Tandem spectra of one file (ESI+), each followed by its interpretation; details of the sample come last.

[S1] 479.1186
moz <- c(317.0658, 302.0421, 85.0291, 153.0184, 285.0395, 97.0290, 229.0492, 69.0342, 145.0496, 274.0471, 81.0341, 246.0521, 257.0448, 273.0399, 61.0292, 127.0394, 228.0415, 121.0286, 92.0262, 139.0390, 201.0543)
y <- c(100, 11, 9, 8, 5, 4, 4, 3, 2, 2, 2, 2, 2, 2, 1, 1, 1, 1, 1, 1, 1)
assignment <- c("C16H13O7+", "C15H10O7+•", "C4H5O2+", "C7H5O4+", "C15H9O6+", "C5H5O2+", NA, "C4H5O+", "C6H9O4+", NA, "C5H5O+", NA, "C14H9O5+", "C14H9O6+", "C2H5O2+", "C6H7O3+", NA, "C7H5O2+", NA, "C7H7O3+", NA)
-> Putatively Isorhamnetin-3-O-glucoside (C22H22O12, [M+H]+): COc1cc(-c2oc3cc(O)cc(O)c3c(=O)c2OC2OC(CO)C(O)C(O)C2O)ccc1O Stereochemistry is not determined. Collision energy 27.5.

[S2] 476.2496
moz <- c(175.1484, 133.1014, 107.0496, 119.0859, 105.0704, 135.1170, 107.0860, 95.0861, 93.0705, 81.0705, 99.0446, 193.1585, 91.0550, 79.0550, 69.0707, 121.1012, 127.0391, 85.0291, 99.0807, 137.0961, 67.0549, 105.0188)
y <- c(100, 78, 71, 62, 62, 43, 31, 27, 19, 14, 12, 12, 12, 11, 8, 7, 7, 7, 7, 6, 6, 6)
assignment <- c("C13H19+", "C10H13+", "C7H7O+", "C9H11+", "C8H9+", "C10H15+", "C8H11+", "C7H11+", "C7H9+", "C6H9+", "C5H7O2+", "C13H21O+", "C7H7+", "C6H7+", "C5H9+", "C9H13+", "C6H7O3+", "C4H5O2+", "C6H11O+", "C9H13O+", "C5H7+", "C3H5O4+")
-> Likely formula C22H34O10 ([M+NH4]+, ion C22H38NO10+). Collision energy 27.5.

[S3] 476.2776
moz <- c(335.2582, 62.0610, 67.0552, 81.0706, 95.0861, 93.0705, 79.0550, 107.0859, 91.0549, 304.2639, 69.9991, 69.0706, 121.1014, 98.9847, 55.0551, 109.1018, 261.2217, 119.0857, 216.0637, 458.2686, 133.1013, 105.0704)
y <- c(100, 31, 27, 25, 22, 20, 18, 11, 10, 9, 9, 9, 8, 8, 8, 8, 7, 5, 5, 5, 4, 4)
assignment <- c("C21H35O3+", "C2H8NO+", "C5H7+", "C6H9+", "C7H11+", "C7H9+", "C6H7+", "C8H11+", "C7H7+", "C20H34NO+", NA, "C5H9+", "C9H13+", "H4O4P+", "C4H7+", "C8H13+", "C18H29O+", "C9H11+", "C5H15NO6P+", "C23H41NO6P+", "C10H13+", "C8H9+")
-> LPE 18:3, C23H42NO7P, [M+H]+; lysophosphatidylethanolamine by its class-specific fragments. The chain is known only by its carbons and double bonds. Collision energy 27.5.

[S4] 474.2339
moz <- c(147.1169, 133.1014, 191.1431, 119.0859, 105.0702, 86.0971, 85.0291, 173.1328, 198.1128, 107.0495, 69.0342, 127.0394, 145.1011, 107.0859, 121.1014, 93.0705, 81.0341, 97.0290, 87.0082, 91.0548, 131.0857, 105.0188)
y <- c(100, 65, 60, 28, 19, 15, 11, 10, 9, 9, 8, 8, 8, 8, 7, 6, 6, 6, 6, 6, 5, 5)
assignment <- c("C11H15+", "C10H13+", "C13H19O+", "C9H11+", "C8H9+", NA, "C4H5O2+", "C13H17+", "C10H16NO3+", "C7H7O+", "C4H5O+", "C6H7O3+", "C11H13+", "C8H11+", "C9H13+", "C7H9+", "C5H5O+", "C5H5O2+", "C3H3O3+", "C7H7+", "C10H11+", "C3H5O4+")
-> Ion formula C22H36NO10+; adduct and structure open. Collision energy 27.5.

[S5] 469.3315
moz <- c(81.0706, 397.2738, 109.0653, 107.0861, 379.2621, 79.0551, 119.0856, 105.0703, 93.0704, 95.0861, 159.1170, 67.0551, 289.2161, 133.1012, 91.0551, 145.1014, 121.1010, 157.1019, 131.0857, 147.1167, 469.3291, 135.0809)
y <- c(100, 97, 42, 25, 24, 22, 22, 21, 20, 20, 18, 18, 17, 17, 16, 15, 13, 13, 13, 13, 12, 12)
assignment <- c("C6H9+", "C26H37O3+", "C7H9O+", "C8H11+", NA, "C6H7+", "C9H11+", "C8H9+", "C7H9+", "C7H11+", "C12H15+", "C5H7+", NA, "C10H13+", "C7H7+", "C11H13+", "C9H13+", "C12H13+", "C10H11+", "C11H15+", "C30H45O4+ (precursor)", "C9H11O+")
-> Ion formula C30H45O4+; adduct and structure open. Collision energy 27.5.

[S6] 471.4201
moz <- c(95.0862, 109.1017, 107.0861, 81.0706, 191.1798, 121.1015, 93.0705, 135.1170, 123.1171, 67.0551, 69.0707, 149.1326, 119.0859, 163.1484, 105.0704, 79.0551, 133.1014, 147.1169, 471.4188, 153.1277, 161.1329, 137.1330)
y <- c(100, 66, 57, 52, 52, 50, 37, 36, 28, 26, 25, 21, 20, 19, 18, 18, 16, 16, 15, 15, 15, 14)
assignment <- c("C7H11+", "C8H13+", "C8H11+", "C6H9+", "C14H23+", "C9H13+", "C7H9+", "C10H15+", "C9H15+", "C5H7+", "C5H9+", "C11H17+", "C9H11+", "C12H19+", "C8H9+", "C6H7+", "C10H13+", "C11H15+", "C32H55O2+ (precursor)", "C10H17O+", "C12H17+", "C10H17+")
-> Likely formula C32H54O2 ([M+H]+, ion C32H55O2+). Collision energy 27.5.

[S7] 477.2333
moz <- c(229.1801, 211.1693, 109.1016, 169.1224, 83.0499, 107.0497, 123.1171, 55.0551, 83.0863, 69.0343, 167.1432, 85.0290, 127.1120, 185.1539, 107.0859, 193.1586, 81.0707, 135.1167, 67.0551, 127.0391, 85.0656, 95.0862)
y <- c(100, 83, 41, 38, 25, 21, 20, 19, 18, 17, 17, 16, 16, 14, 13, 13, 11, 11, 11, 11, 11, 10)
assignment <- c("C13H25O3+", "C13H23O2+", "C8H13+", "C10H17O2+", "C5H7O+", "C7H7O+", "C9H15+", "C4H7+", "C6H11+", "C4H5O+", "C11H19O+", "C4H5O2+", "C8H15O+", "C11H21O2+", "C8H11+", "C13H21O+", "C6H9+", "C10H15+", "C5H7+", "C6H7O3+", "C5H9O+", "C7H11+")
-> Ion formula C22H37O11+; adduct and structure open. Collision energy 27.5.

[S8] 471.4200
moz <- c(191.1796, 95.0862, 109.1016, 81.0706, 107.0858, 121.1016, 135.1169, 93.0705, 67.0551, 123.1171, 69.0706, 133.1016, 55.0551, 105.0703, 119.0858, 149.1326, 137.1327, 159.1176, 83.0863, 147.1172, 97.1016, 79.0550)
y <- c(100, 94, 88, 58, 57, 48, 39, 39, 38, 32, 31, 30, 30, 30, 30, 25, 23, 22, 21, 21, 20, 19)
assignment <- c("C14H23+", "C7H11+", "C8H13+", "C6H9+", "C8H11+", "C9H13+", "C10H15+", "C7H9+", "C5H7+", "C9H15+", "C5H9+", "C10H13+", "C4H7+", "C8H9+", "C9H11+", "C11H17+", "C10H17+", "C12H15+", "C6H11+", "C11H15+", "C7H13+", "C6H7+")
-> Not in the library, but it fragments like Dipterocarpol (CC(C)=CCCC(C)(O)C1CCC2(C)C1CCC1C3(C)CCC(=O)C(C)(C)C3CCC12C) offset by +28.0313 = +C2H4. Likely C32H54O2, observed as [M+H]+. The scaffold is a hypothesis. Collision energy 27.5.

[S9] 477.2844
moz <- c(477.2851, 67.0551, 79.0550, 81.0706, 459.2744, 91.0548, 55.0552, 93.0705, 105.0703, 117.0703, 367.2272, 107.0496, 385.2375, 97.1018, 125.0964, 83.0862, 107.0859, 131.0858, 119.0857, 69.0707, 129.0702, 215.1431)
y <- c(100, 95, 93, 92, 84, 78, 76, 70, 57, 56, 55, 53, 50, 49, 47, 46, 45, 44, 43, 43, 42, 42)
assignment <- c("C27H41O7+ (precursor)", "C5H7+", "C6H7+", "C6H9+", "C27H39O6+", "C7H7+", "C4H7+", "C7H9+", "C8H9+", "C9H9+", "C24H31O3+", "C7H7O+", "C24H33O4+", "C7H13+", "C8H13O+", "C6H11+", "C8H11+", "C10H11+", "C9H11+", "C5H9+", "C10H9+", "C15H19O+")
-> Ion formula C27H41O7+; adduct and structure open. Collision energy 27.5.

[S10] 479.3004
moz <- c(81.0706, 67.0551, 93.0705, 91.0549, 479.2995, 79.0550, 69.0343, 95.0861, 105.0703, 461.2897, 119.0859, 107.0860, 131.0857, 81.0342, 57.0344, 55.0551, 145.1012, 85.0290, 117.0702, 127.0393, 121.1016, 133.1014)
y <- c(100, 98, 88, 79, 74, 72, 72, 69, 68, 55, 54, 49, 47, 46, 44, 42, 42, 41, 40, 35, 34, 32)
assignment <- c("C6H9+", "C5H7+", "C7H9+", "C7H7+", "C27H43O7+ (precursor)", "C6H7+", "C4H5O+", "C7H11+", "C8H9+", NA, "C9H11+", "C8H11+", "C10H11+", "C5H5O+", "C3H5O+", "C4H7+", "C11H13+", "C4H5O2+", "C9H9+", "C6H7O3+", "C9H13+", "C10H13+")
-> Ion formula C27H43O7+; adduct and structure open. Collision energy 27.5.

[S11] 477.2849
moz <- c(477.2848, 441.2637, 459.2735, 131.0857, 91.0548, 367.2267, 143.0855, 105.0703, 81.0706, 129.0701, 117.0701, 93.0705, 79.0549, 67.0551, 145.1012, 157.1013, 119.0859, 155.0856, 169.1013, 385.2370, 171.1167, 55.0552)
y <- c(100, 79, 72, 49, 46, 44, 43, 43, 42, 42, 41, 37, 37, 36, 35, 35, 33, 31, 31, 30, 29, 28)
assignment <- c("C27H41O7+ (precursor)", "C27H37O5+", NA, "C10H11+", "C7H7+", NA, "C11H11+", "C8H9+", "C6H9+", "C10H9+", "C9H9+", "C7H9+", "C6H7+", "C5H7+", "C11H13+", "C12H13+", "C9H11+", "C12H11+", "C13H13+", NA, "C13H15+", "C4H7+")
-> Ion formula C27H41O7+; adduct and structure open. Collision energy 27.5.

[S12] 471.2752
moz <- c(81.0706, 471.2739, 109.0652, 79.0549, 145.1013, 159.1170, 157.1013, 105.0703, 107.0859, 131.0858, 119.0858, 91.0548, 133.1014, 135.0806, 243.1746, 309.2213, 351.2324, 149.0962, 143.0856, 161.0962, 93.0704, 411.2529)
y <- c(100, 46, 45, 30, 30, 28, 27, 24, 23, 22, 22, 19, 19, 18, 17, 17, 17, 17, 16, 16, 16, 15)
assignment <- c("C6H9+", "C28H39O6+ (precursor)", "C7H9O+", "C6H7+", "C11H13+", "C12H15+", "C12H13+", "C8H9+", "C8H11+", "C10H11+", "C9H11+", "C7H7+", "C10H13+", "C9H11O+", "C17H23O+", "C22H29O+", "C24H31O2+", "C10H13O+", "C11H11+", "C11H13O+", "C7H9+", NA)
-> Ion formula C28H39O6+; adduct and structure open. Collision energy 27.5.

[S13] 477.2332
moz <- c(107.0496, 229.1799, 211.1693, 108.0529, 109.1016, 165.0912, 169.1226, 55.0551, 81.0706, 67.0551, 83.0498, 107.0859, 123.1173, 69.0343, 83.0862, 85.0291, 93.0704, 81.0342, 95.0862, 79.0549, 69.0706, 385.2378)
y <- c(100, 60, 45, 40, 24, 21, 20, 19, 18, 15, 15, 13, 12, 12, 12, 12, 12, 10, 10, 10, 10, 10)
assignment <- c("C7H7O+", "C13H25O3+", "C13H23O2+", NA, "C8H13+", "C10H13O2+", "C10H17O2+", "C4H7+", "C6H9+", "C5H7+", "C5H7O+", "C8H11+", "C9H15+", "C4H5O+", "C6H11+", "C4H5O2+", "C7H9+", "C5H5O+", "C7H11+", "C6H7+", "C5H9+", NA)
-> Likely formula C22H36O11 ([M+H]+, ion C22H37O11+). Collision energy 27.5.

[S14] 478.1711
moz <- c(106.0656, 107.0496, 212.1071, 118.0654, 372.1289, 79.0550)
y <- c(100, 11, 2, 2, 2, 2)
assignment <- c(NA, "C7H7O+", NA, NA, NA, NA)
-> Precursor ion composition C23H28NO10+; no structure assigned. Collision energy 27.5.

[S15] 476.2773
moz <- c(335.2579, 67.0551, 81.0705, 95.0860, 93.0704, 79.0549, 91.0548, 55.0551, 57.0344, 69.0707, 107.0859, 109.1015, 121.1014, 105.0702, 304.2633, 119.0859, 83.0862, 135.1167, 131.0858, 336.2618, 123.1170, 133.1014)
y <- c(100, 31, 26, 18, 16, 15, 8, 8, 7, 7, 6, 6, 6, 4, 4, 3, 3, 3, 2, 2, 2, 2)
assignment <- c(NA, "C5H7+", "C6H9+", "C7H11+", "C7H9+", "C6H7+", "C7H7+", "C4H7+", "C3H5O+", "C5H9+", "C8H11+", "C8H13+", "C9H13+", "C8H9+", NA, NA, NA, NA, NA, NA, NA, NA)
-> Level 3: LPE 18:3 | C23H42NO7P | [M+H]+. The chain is known only by its carbons and double bonds. Collision energy 27.5.

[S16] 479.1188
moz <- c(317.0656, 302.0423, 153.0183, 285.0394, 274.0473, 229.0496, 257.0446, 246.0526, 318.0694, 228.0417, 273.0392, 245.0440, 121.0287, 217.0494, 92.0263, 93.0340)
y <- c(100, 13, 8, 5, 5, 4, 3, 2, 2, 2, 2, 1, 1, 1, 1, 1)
assignment <- c("C16H13O7+", "C15H10O7+•", "C7H5O4+", "C15H9O6+", NA, "C13H9O4+", "C14H9O5+", NA, NA, NA, NA, NA, NA, NA, NA, NA)
-> [M+H]+, C22H22O12, COc1cc(-c2oc3cc(O)cc(O)c3c(=O)c2OC2OC(CO)C(O)C(O)C2O)ccc1O, Isorhamnetin-3-O-glucoside [level 2] Regioisomers cannot be ruled out by MS2. Collision energy 27.5.

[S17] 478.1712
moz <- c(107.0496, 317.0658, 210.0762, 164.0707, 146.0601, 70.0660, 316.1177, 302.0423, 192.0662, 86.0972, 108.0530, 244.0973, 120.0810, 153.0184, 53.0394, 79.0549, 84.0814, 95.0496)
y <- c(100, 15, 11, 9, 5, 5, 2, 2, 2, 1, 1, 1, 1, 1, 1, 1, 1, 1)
assignment <- c("C7H7O+", "C16H13O7+", "C10H12NO4+", "C9H10NO2+", NA, NA, NA, NA, NA, NA, NA, NA, NA, NA, NA, NA, NA, NA)
-> Level 4: C23H28NO10+. Collision energy 27.5.

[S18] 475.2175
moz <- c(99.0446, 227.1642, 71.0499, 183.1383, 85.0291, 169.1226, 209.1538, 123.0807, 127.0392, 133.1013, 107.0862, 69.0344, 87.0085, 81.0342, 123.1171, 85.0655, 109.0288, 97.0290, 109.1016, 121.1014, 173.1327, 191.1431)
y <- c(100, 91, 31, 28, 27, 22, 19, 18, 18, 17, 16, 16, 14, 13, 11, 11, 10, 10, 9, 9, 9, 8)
assignment <- c("C5H7O2+", "C13H23O3+", "C4H7O+", "C11H19O2+", "C4H5O2+", "C10H17O2+", "C13H21O2+", "C8H11O+", "C6H7O3+", "C10H13+", "C8H11+", "C4H5O+", "C3H3O3+", "C5H5O+", "C9H15+", "C5H9O+", "C6H5O2+", "C5H5O2+", "C8H13+", "C9H13+", "C13H17+", "C13H19O+")
-> Ion formula C22H35O11+; adduct and structure open. Collision energy 27.5.

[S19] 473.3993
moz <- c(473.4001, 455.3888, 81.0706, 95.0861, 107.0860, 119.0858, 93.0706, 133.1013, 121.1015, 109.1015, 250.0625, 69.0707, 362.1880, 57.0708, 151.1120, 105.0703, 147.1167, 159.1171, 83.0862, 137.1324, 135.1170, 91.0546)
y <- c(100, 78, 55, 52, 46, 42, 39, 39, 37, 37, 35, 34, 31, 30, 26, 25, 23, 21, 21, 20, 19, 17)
assignment <- c("C31H53O3+ (precursor)", "C31H51O2+", "C6H9+", "C7H11+", "C8H11+", "C9H11+", "C7H9+", "C10H13+", "C9H13+", "C8H13+", NA, "C5H9+", NA, "C4H9+", "C10H15O+", "C8H9+", "C11H15+", "C12H15+", "C6H11+", "C10H17+", "C10H15+", "C7H7+")
-> Ion formula C31H53O3+; adduct and structure open. Collision energy 27.5.
Chance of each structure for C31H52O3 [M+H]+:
- alpha-Irigermanal, CC(=CCCC1(C)C(CCCO)C(=C(C)C=O)CCC1(C)O)CCC1C(C)=CCC(C)C1(C)C 7%
- C=C1C(=CC=C2CCCC3(C)C2CCC3C(C)CCCC(O)(CCC)CCC)CC(O)CC1O 6%
- C=C1C(=CC=C2CCCC3(C)C2CCC3C(C)CCCC(C)(C)O)CC(O)CC1(O)CCCC 5%
- C=CC(O)C12OCC(C(C)CCCC(C)C)C1(C)CCC1=C2CCC2C1(C)CCC(O)C2(C)C 4%
- hentriaconta-18,20,21-triene-2,3,10-trione, CCCCCCCCCC=C=CC=CCCCCCCCC(=O)CCCCCCC(=O)C(C)=O 4%
- something else 74%

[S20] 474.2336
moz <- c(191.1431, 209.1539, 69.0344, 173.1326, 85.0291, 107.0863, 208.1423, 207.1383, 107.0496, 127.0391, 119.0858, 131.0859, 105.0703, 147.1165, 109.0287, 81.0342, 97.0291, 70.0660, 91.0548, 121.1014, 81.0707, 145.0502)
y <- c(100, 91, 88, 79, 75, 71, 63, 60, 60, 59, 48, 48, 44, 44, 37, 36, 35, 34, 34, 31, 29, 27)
assignment <- c("C13H19O+", "C13H21O2+", "C4H5O+", "C13H17+", "C4H5O2+", "C8H11+", NA, "C13H19O2+", "C7H7O+", "C6H7O3+", "C9H11+", "C10H11+", "C8H9+", "C11H15+", "C6H5O2+", "C5H5O+", "C5H5O2+", NA, "C7H7+", "C9H13+", "C6H9+", "C6H9O4+")
-> Ion formula C22H36NO10+; adduct and structure open. Collision energy 27.5.

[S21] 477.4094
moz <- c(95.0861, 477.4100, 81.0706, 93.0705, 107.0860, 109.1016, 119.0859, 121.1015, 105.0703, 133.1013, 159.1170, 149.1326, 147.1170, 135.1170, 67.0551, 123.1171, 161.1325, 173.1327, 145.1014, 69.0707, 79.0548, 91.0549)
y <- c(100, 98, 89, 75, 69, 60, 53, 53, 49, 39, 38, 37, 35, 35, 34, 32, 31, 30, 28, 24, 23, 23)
assignment <- c("C7H11+", "C34H53O+ (precursor)", "C6H9+", "C7H9+", "C8H11+", "C8H13+", "C9H11+", "C9H13+", "C8H9+", "C10H13+", "C12H15+", "C11H17+", "C11H15+", "C10H15+", "C5H7+", "C9H15+", "C12H17+", "C13H17+", "C11H13+", "C5H9+", "C6H7+", "C7H7+")
-> Level 4: C34H53O+. Collision energy 27.5.

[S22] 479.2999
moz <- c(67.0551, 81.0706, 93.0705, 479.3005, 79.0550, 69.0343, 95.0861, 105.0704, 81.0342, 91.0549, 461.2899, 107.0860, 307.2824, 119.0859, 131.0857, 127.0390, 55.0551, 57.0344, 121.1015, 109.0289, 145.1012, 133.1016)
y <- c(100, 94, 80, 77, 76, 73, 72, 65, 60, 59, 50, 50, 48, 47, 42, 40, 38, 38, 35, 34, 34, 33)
assignment <- c("C5H7+", "C6H9+", "C7H9+", "C27H43O7+ (precursor)", "C6H7+", "C4H5O+", "C7H11+", "C8H9+", "C5H5O+", "C7H7+", "C27H41O6+", "C8H11+", NA, "C9H11+", "C10H11+", "C6H7O3+", "C4H7+", "C3H5O+", "C9H13+", "C6H5O2+", "C11H13+", "C10H13+")
-> Ion formula C27H43O7+; adduct and structure open. Collision energy 27.5.

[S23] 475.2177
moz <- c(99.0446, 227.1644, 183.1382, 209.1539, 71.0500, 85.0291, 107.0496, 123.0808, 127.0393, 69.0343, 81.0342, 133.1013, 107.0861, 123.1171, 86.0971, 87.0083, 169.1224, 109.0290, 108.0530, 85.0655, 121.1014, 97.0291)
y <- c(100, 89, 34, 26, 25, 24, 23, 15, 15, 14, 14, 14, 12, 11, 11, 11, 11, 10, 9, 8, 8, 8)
assignment <- c("C5H7O2+", "C13H23O3+", "C11H19O2+", "C13H21O2+", "C4H7O+", "C4H5O2+", "C7H7O+", "C8H11O+", "C6H7O3+", "C4H5O+", "C5H5O+", "C10H13+", "C8H11+", "C9H15+", NA, "C3H3O3+", "C10H17O2+", "C6H5O2+", NA, "C5H9O+", "C9H13+", "C5H5O2+")
-> Best formula C22H34O11 as [M+H]+; not identified further. Collision energy 27.5.

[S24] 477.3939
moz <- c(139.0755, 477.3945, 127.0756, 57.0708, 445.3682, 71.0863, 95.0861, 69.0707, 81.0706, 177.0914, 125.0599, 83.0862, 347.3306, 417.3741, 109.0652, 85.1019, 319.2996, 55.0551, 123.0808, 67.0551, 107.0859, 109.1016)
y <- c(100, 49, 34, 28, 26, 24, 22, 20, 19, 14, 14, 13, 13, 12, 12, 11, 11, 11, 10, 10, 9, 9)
assignment <- c("C8H11O2+", "C30H53O4+ (precursor)", "C7H11O2+", "C4H9+", "C29H49O3+", "C5H11+", "C7H11+", "C5H9+", "C6H9+", "C11H13O2+", "C7H9O2+", "C6H11+", NA, "C28H49O2+", "C7H9O+", "C6H13+", "C22H39O+", "C4H7+", "C8H11O+", "C5H7+", "C8H11+", "C8H13+")
-> Ion formula C30H53O4+; adduct and structure open. Collision energy 27.5.

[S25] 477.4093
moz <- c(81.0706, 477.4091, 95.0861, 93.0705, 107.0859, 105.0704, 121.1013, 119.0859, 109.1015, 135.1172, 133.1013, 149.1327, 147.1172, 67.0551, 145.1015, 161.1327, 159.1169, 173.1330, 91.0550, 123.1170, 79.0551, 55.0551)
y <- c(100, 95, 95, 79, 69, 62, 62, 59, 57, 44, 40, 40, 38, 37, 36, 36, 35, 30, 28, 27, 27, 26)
assignment <- c("C6H9+", "C34H53O+ (precursor)", "C7H11+", "C7H9+", "C8H11+", "C8H9+", "C9H13+", "C9H11+", "C8H13+", "C10H15+", "C10H13+", "C11H17+", "C11H15+", "C5H7+", "C11H13+", "C12H17+", "C12H15+", "C13H17+", "C7H7+", "C9H15+", "C6H7+", "C4H7+")
-> Precursor ion composition C34H53O+; no structure assigned. Collision energy 27.5.

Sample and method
Organism listed for the study: Bletilla striata
Mass spectrometer: Q Exactive
Title: Reference metabolome of Bletilla striata, several tissues, redundant spectra removed
